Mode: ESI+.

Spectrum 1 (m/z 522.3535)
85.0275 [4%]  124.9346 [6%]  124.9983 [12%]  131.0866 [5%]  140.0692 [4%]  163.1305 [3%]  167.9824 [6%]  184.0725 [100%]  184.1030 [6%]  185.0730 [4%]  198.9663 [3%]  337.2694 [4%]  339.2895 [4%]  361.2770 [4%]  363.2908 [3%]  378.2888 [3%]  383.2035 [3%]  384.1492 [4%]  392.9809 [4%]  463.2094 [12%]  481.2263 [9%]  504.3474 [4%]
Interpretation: Composition C26H53NO7P+; not identified further. (p = 0.97). Retention time: 13.3 min.
Assigned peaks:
- 85.0275 C4H5O2+
- 124.9983 C2H6O4P+

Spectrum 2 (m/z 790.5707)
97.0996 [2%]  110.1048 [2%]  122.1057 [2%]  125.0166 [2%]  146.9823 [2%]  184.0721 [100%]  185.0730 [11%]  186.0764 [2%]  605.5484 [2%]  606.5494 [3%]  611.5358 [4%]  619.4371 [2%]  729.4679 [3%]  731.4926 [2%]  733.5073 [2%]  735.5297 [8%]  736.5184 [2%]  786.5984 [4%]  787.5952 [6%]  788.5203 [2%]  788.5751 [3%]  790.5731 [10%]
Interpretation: [M+H]+ of PC O-38:7, C46H80NO7P (rule-based lipid annotation). Retention time: 12.3 min.
Assigned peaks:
- 735.5297 C43H76O7P+
- 790.5731 C46H81NO7P+ (precursor)

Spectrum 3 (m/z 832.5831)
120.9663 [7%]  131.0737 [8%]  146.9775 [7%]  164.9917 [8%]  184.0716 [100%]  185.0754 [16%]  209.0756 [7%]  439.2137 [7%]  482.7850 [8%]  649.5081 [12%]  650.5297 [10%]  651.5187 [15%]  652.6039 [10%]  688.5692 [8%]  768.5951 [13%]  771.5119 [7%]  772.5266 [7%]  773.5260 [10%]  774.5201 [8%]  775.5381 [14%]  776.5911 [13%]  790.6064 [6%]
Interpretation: Likely formula C48H82NO8P ([M+H]+, ion C48H83NO8P+). (p = 0.91). Retention time: 12.7 min.
Assigned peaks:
- 772.5266 C45H75NO7P+
- 773.5260 C45H76NO7P+•
- 776.5911 C46H83NO6P+

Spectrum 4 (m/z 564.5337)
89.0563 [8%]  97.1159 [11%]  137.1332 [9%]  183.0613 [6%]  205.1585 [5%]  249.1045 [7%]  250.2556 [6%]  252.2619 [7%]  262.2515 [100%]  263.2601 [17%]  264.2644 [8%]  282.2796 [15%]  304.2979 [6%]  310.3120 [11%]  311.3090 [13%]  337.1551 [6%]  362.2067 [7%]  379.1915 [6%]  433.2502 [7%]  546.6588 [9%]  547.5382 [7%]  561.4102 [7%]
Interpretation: Lipid Cer 36:2;O2 (C36H69NO3, [M+H]+); chains and positions are not fixed. (p = 0.99). Retention time: 12.7 min.
Assigned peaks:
- 205.1585 C14H21O+
- 262.2515 C18H32N+
- 304.2979 C21H38N+

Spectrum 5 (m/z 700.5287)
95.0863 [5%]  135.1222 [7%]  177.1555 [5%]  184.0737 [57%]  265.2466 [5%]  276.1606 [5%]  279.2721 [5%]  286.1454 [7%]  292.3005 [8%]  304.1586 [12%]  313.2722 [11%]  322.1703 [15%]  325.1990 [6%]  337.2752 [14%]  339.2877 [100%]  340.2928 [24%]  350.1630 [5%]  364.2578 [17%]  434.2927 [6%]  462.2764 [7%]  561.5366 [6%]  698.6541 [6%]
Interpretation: Composition C39H75NO7P+; not identified further. (p = 0.93). Retention time: 12.8 min.
Assigned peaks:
- 313.2722 C19H37O3+
- 337.2752 C24H35N+•
- 339.2877 C21H39O3+
- 364.2578 C18H39NO4P+

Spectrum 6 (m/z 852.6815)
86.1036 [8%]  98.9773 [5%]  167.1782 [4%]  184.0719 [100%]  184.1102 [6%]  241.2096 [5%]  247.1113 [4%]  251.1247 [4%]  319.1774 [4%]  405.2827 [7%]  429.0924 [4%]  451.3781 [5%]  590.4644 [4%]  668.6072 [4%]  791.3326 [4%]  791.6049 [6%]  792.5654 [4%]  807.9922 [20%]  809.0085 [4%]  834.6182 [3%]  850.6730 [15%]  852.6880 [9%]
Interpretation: Lipid: PC O-42:4 (C50H94NO7P, [M+H]+). Retention time: 12.6 min.
Assigned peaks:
- 184.1102 C13H14N+
- 852.6880 C50H95NO7P+ (precursor)

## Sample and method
Source: Homo sapiens
Instrument: maXis
Method: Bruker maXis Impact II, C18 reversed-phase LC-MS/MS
Extract: ethyl acetate and methanol
Clinical group: cystic fibrosis
Material: sputum
Title: Longitudinal CF Sputum Samples
Keywords: Cystic Fibrosis
